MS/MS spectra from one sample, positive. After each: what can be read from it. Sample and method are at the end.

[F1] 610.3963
592.386 : 100 (C33H54NO8+ (loss of H2O))
610.397 : 32 (precursor)
255.211 : 31 (C19H27+)
161.133 : 23 (C12H17+)
100.076 : 14 (C5H10NO+)
147.117 : 11 (C11H15+)
159.117 : 7 (C12H15+)
156.102 : 7 (C8H14NO2+)
91.039 : 6 (C3H7O3+)
85.029 : 6 (C4H5O2+)
435.275 : 6 (C25H39O6+ (loss of C8H17NO3))
145.101 : 6 (C11H13+)
128.071 : 5 (C6H10NO2+)
121.065 : 5 (C8H9O+)
What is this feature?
C33H56NO9+; most likely C33H55NO9 as [M+H]+. No structure assigned. Likely class: Steroids and steroid derivatives. Confidence 0.99. It comes off at 8.3 min.
Candidates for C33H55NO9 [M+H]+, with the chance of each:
- CC1C2C(CC3C4CCC5CC(OC6OC(CO)C(O)C(O)C6O)CCC5(C)C4CCC32C)OC12NCC(CO)CC2O (in silico) 14%
- something else 86%

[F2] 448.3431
430.333 : 100 (C27H44NO3+ (loss of H2O))
448.343 : 35 (precursor)
161.133 : 28 (C12H17+)
273.222 : 26 (C19H29O+ (loss of C8H17NO3))
255.211 : 16 (C19H27+ (loss of C8H19NO4))
100.076 : 9 (C5H10NO+)
383.295 : 6 (C26H39O2+ (loss of CH7NO2))
147.117 : 6 (C11H15+)
128.071 : 5 (C6H10NO2+)
156.102 : 4 (C8H14NO2+)
159.117 : 4
70.066 : 3
What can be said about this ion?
Composition C27H46NO4+; not identified further. Confidence 1.00. It comes off at 8.3 min.

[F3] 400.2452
238.192 : 100 (C13H24N3O+ (loss of C6H10O5))
95.061 : 76 (C5H7N2+)
112.087 : 49 (C5H10N3+)
400.245 : 26 (precursor)
220.181 : 8 (C13H22N3+ (loss of C6H12O6))
Identity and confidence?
C19H34N3O6+; most likely C19H33N3O6 as [M+H]+. No structure assigned. Confidence 0.93. It comes off at 8.3 min.
Candidates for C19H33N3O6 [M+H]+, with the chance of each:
- CCCCCCCC(=O)NCCc1cncn1C1OC(CO)C(O)C(O)C1O (in silico) 18%
- something else 82%

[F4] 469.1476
146.060 : 100 (C9H8NO+)
188.071 : 52 (C11H10NO2+)
307.092 : 31 (C14H15N2O6+ (loss of C6H10O5))
174.055 : 26 (C10H8NO2+)
70.029 : 19 (C3H4NO+)
216.066 : 14 (C12H10NO3+)
289.082 : 13 (C14H13N2O5+ (loss of C6H12O6))
261.087 : 10 (C13H13N2O4+)
349.104 : 9 (C16H17N2O7+ (loss of C4H8O4))
88.040 : 8 (C3H6NO2+)
192.066 : 6 (C10H10NO3+)
212.071 : 5 (C13H10NO2+)
317.085 : 5 (C8H17N2O11+ (loss of C12H8))
134.045 : 5 (C4H8NO4+)
Annotation?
C20H25N2O11+; most likely C20H24N2O11 as [M+H]+. No structure assigned. Confidence 1.00. It comes off at 8.3 min.
Candidates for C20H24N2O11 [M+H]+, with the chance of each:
- O=C(O)CC(NC(=O)CC1C(=O)N(C2OC(CO)C(O)C(O)C2O)c2ccccc21)C(=O)O 19%
- something else 81%

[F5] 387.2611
86.097 : 100 (C5H12N+)
146.118 : 64 (C7H16NO2+)
196.145 : 62 (C10H18N3O+ (loss of C8H17NO4))
197.129 : 36 (C10H17N2O2+ (loss of C8H18N2O3))
83.061 : 33 (C4H7N2+)
84.045 : 29 (C4H6NO+)
214.155 : 26 (C10H20N3O2+ (loss of C8H15NO3))
224.140 : 25 (C11H18N3O2+ (loss of C7H17NO3))
369.250 : 22 (C18H33N4O4+ (loss of H2O))
129.066 : 15 (C5H9N2O2+)
161.097 : 12 (C11H13O+)
242.150 : 9 (C11H20N3O3+ (loss of C7H15NO2))
141.066 : 8 (C6H9N2O2+)
165.091 : 8 (C10H13O2+)
Best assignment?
C18H35N4O5+; most likely C18H34N4O5 as [M+H]+. No structure assigned. Confidence 0.99. It comes off at 8.3 min.

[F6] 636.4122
576.391 : 100 (C33H54NO7+ (loss of C2H4O2))
636.412 : 56 (precursor)
255.211 : 51 (C19H27+)
161.133 : 32 (C12H17+)
84.081 : 15 (C5H10N+)
435.275 : 14 (C25H39O6+)
147.117 : 14 (C11H15+)
149.096 : 14 (C10H13O+)
131.086 : 13 (C10H11+)
547.364 : 13 (C32H51O7+ (loss of C3H7NO2))
159.117 : 10 (C12H15+)
145.101 : 10 (C11H13+)
70.066 : 10 (C4H8N+)
85.029 : 10 (C4H5O2+)
What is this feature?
C35H58NO9+; most likely C35H57NO9 as [M+H]+. No structure assigned. Confidence 0.94. It comes off at 8.4 min.
Candidates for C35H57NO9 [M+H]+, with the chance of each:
- CC(=O)OC1CC(C)CNC12OC1CC3C4CCC5CC(OC6OC(CO)C(O)C(O)C6O)CCC5(C)C4CCC3(C)C1C2C (in silico) 18%
- something else 82%

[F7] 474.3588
414.338 : 100 (C27H44NO2+ (loss of C2H4O2))
474.358 : 58 (precursor)
273.222 : 56 (C19H29O+)
161.133 : 37 (C12H17+)
255.211 : 23 (C19H27+)
385.311 : 21 (C26H41O2+ (loss of C3H7NO2))
86.098 : 17
177.055 : 14 (C10H9O3+)
149.096 : 12 (C10H13O+)
396.327 : 11 (C27H42NO+ (loss of C2H6O3))
131.086 : 10 (C10H11+)
84.082 : 10
70.067 : 8
195.011 : 8
Identity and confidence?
Composition C29H48NO4+; not identified further. Confidence 1.00. It comes off at 8.4 min.

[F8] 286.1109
201.082 : 100
286.111 : 94 (precursor)
181.069 : 68 (C10H13OS+ (loss of C3H7NO3))
88.040 : 56 (C3H6NO2+ (loss of C10H14O2S))
165.091 : 55 (C10H13O2+ (loss of C3H7NO2S))
155.016 : 43 (C7H7O2S+ (loss of C6H13NO2))
111.044 : 43 (C6H7O2+ (loss of C7H13NO2S))
97.065 : 42 (C6H9O+ (loss of C7H11NO3S))
111.027 : 39 (C6H7S+ (loss of C7H13NO4))
159.035 : 39
151.058 : 34 (C9H11S+ (loss of C4H9NO4))
119.086 : 33 (C9H11+ (loss of C4H9NO4S))
164.107 : 30 (C10H14NO+ (loss of C3H6O3S))
182.118 : 27 (C10H16NO2+ (loss of C3H4O2S))
Best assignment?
C13H20NO4S+; most likely C13H19NO4S as [M+H]+. No structure assigned. Confidence 0.73. It comes off at 8.4 min.

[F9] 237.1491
237.149 : 100 (precursor)
173.133 : 59 (C13H17+ (loss of CH2O2 + H2O))
131.086 : 54 (C10H11+ (loss of C4H10O3))
219.139 : 51 (C14H19O2+ (loss of H2O))
93.070 : 43 (C7H9+ (loss of C7H12O3))
201.128 : 42 (C14H17O+ (loss of 2 H2O))
135.081 : 35 (C9H11O+ (loss of C5H10O2))
85.065 : 33
79.055 : 29 (C6H7+ (loss of C8H14O3))
91.054 : 29 (C7H7+ (loss of C7H14O3))
117.070 : 28 (C9H9+ (loss of C5H12O3))
145.102 : 24 (C11H13+ (loss of C3H8O3))
159.117 : 24 (C12H15+ (loss of C2H6O3))
107.086 : 22 (C8H11+ (loss of C6H10O3))
Best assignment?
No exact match. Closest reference: 8-[3-oxo-2-[(E)-pent-2-enyl]cyclopenten-1-yl]octanoic acid, CCC=CCC1=C(CCCCCCCC(=O)O)CCC1=O ([M+H]+ 293.2111), shifted by -56.0626 (-C4H8). That gives C14H20O3 ([M+H]+). Treat the relationship as a lead only. It comes off at 8.4 min.

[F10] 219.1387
219.138 : 100 (precursor)
131.086 : 79 (C10H11+ (loss of C4H8O2))
173.133 : 77 (C13H17+ (loss of CH2O2))
201.128 : 75 (C14H17O+ (loss of H2O))
159.117 : 66 (C12H15+ (loss of C2H4O2))
189.091 : 64 (C12H13O2+ (loss of C2H6))
174.068 : 48
141.070 : 37 (C11H9+ (loss of C3H10O2))
91.054 : 36 (C7H7+ (loss of C7H12O2))
183.117 : 36 (C14H15+ (loss of 2 H2O))
145.101 : 36 (C11H13+ (loss of C3H6O2))
117.070 : 33 (C9H9+ (loss of C5H10O2))
159.081 : 33 (C11H11O+ (loss of C3H8O))
131.049 : 29 (C9H7O+ (loss of C5H12O))
Annotation?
Composition C14H19O2+; not identified further. Confidence 1.00. May be an in-source fragment of F9. It comes off at 8.4 min.

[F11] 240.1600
116.071 : 100 (C5H10NO2+ (loss of C8H12O))
240.160 : 59 (precursor)
70.066 : 50 (C4H8N+ (loss of C9H14O3))
97.101 : 21 (C7H13+ (loss of C6H9NO3))
125.096 : 8 (C8H13O+ (loss of C5H9NO2))
83.086 : 4 (C6H11+ (loss of C7H11NO3))
107.086 : 4 (C8H11+ (loss of C5H11NO3))
194.154 : 3 (C12H20NO+ (loss of CH2O2))
What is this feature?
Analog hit: 3-hydroxylauroyl proline | CCCCCCCCCC(O)CC(=O)N1CCCC1C(=O)O | [M+H-H2O]+ | delta -56.0626 | -C4H8. That gives C13H22NO3+. The link is tentative. It comes off at 8.4 min.

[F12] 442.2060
442.206 : 100 (precursor)
262.142 : 46 (C13H21NNaO3+ (loss of C6H12O6))
280.152 : 11 (C13H23NNaO4+ (loss of C6H10O5))
203.053 : 6 (C6H12NaO6+)
136.076 : 6 (C8H10NO+)
120.081 : 4 (C8H10N+)
345.152 : 4 (C14H26NaO8+ (loss of C5H7NO))
70.066 : 4 (C4H8N+)
72.081 : 3 (C4H10N+)
86.097 : 2 (C5H12N+)
180.102 : 1
What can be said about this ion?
C19H33NNaO9+; most likely C19H33NO9 as [M+Na]+. No structure assigned. Confidence 0.98. It comes off at 8.4 min.

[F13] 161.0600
161.060 : 100 (precursor)
115.054 : 22 (C9H7+ (loss of CH2O2))
133.065 : 16 (C9H9O+ (loss of CO))
91.054 : 12 (C7H7+ (loss of C3H2O2))
105.070 : 9 (C8H9+ (loss of C2O2))
105.034 : 5 (C7H5O+ (loss of C3H4O))
143.049 : 3 (C10H7O+ (loss of H2O))
117.070 : 2 (C9H9+ (loss of CO2))
79.054 : 1 (C6H7+ (loss of C4H2O2))
119.086 : 1
103.054 : 1 (C8H7+ (loss of C2H2O2))
95.049 : 1
133.101 : 1
Best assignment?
Composition C10H9O2+; not identified further. Confidence 1.00. It comes off at 8.5 min.

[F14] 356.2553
70.066 : 100 (C4H8N+)
183.150 : 56 (C10H19N2O+ (loss of C8H15NO3))
211.145 : 30 (C11H19N2O2+ (loss of C7H15NO2))
86.097 : 23 (C5H12N+)
146.118 : 11 (C7H16NO2+)
259.202 : 11 (C13H27N2O3+ (loss of C5H7NO))
356.255 : 5 (precursor)
Which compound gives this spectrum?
C18H34N3O4+; most likely C18H33N3O4 as [M+H]+. No structure assigned. Confidence 1.00. It comes off at 8.5 min.
Candidates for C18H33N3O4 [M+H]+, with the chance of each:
- CCC(C)C(NC(=O)C1CCCN1)C(=O)NC(CC(C)C)C(=O)OC (in silico) 5%
- COC(=O)C(CC(C)C)NC(=O)C(CC(C)C)NC(=O)C1CCCN1 (in silico) 3%
- CCC(C)C(NC(=O)C1CCCN1)C(=O)NC(C(=O)OC)C(C)CC (in silico) 3%
- something else 89%

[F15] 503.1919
137.060 : 100 (C8H9O2+)
175.076 : 31 (C11H11O2+)
311.128 : 21 (C19H19O4+ (loss of C7H12O6))
251.107 : 16 (C17H15O2+)
161.060 : 15 (C10H9O2+)
323.128 : 13 (C20H19O4+ (loss of C6H12O6))
279.102 : 13 (C18H15O3+)
291.102 : 10 (C19H15O3+)
187.076 : 10 (C12H11O2+)
199.076 : 9 (C13H11O2+)
219.081 : 9 (C16H11O+)
231.081 : 6 (C17H11O+)
85.029 : 5 (C4H5O2+)
191.086 : 5 (C15H11+)
What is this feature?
C26H32O11, seen as [M+H-H2O]+. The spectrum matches Dehydrodiconiferyl alcohol 4-O-beta-D-glucopyranoside, COc1cc(C2Oc3c(OC)cc(C=CCO)cc3C2CO)ccc1OC1OC(CO)C(O)C(O)C1O (MSI level 2). Stereochemistry is not determined. It comes off at 8.5 min.

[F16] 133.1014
133.101 : 100 (precursor)
105.070 : 38 (C8H9+ (loss of C2H4))
91.054 : 11 (C7H7+ (loss of C3H6))
131.086 : 4
118.078 : 3
79.055 : 3 (C6H7+ (loss of C4H6))
93.070 : 2 (C7H9+ (loss of C3H4))
115.054 : 2
103.054 : 2 (C8H7+ (loss of C2H6))
117.070 : 2 (C9H9+ (loss of CH4))
95.049 : 1
Which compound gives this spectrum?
Composition C10H13+; not identified further. Confidence 1.00. It comes off at 8.5 min.

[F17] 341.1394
137.060 : 100 (C8H9O2+)
187.076 : 65 (C12H11O2+ (loss of C8H10O3))
281.117 : 50 (C18H17O3+ (loss of C2H4O2))
175.076 : 50 (C11H11O2+ (loss of C9H10O3))
309.112 : 42 (C19H17O4+ (loss of CH4O))
167.071 : 35 (C9H11O3+ (loss of C11H10O2))
341.141 : 33 (precursor)
129.070 : 28 (C10H9+)
249.091 : 26 (C17H13O2+ (loss of C3H8O3))
251.107 : 22 (C17H15O2+ (loss of C3H6O3))
161.060 : 22 (C10H9O2+ (loss of C10H12O3))
159.081 : 19 (C11H11O+ (loss of C9H10O4))
279.102 : 18 (C18H15O3+ (loss of C2H6O2))
221.097 : 16 (C16H13O+ (loss of C4H8O4))
Identity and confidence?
Composition C20H21O5+; not identified further. Confidence 1.00. It comes off at 8.5 min.

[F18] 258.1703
116.071 : 100 (C5H10NO2+ (loss of C8H14O2))
70.066 : 55 (C4H8N+ (loss of C9H16O4))
258.170 : 18 (precursor)
240.160 : 18 (C13H22NO3+ (loss of H2O))
97.101 : 9 (C7H13+ (loss of C6H11NO4))
212.165 : 4 (C12H22NO2+ (loss of CH2O2))
83.086 : 4 (C6H11+ (loss of C7H13NO4))
125.096 : 4 (C8H13O+ (loss of C5H11NO3))
What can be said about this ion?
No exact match. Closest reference: 3-hydroxyundecanoyl proline, CCCCCCCCC(O)CC(=O)N1CCCC1C(=O)O ([M+H]+ 300.2169), shifted by -42.0470 (-C3H6). Ion C13H24NO4+, neutral C13H23NO4. Probably C3H6 fewer (shorter chain); the site is not known. It comes off at 8.5 min.

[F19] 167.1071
121.101 : 100 (C9H13+ (loss of CH2O2))
93.070 : 60 (C7H9+ (loss of C3H6O2))
149.096 : 21 (C10H13O+ (loss of H2O))
107.086 : 18 (C8H11+ (loss of C2H4O2))
81.070 : 16 (C6H9+ (loss of C4H6O2))
79.055 : 15 (C6H7+ (loss of C4H8O2))
167.106 : 14 (precursor)
84.960 : 13
95.086 : 12 (C7H11+ (loss of C3H4O2))
139.112 : 10 (C9H15O+ (loss of CO))
123.044 : 10 (C7H7O2+ (loss of C3H8))
125.060 : 10 (C7H9O2+ (loss of C3H6))
105.070 : 9 (C8H9+ (loss of C2H6O2))
123.117 : 9 (C9H15+ (loss of CO2))
Best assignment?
Composition C10H15O2+; not identified further. Confidence 1.00. It comes off at 8.5 min.

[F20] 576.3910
576.391 : 100 (precursor)
84.081 : 19 (C5H10N+)
70.066 : 11 (C4H8N+)
86.097 : 8 (C5H12N+)
255.211 : 7 (C19H27+)
161.133 : 6 (C12H17+)
147.117 : 3 (C11H15+)
112.076 : 3 (C6H10NO+)
167.082 : 3
85.029 : 3 (C4H5O2+)
185.093 : 3
140.107 : 2 (C8H14NO+)
105.070 : 2 (C8H9+)
81.070 : 2 (C6H9+)
Best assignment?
C33H54NO7+; most likely C33H53NO7 as [M+H]+. No structure assigned. Confidence 0.93. It comes off at 8.6 min.
Candidates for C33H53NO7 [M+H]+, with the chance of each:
- 3beta-{O-glucopyranosyloxy}-22alphaN-spirosol-5-ene, CC1CCC2(NC1)OC1CC3C4CC=C5CC(OC6OC(CO)C(O)C(O)C6O)CCC5(C)C4CCC3(C)C1C2C 13%
- something else 87%

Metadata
Organism: Solanum lycopersicum
MS platform: Q Exactive
Method: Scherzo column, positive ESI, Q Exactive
Material: Endocarp
Extract: methanol-water (1:1)
Data set: Tomato Endophyte Positive Mode
Keywords: Tomato, Endophyte
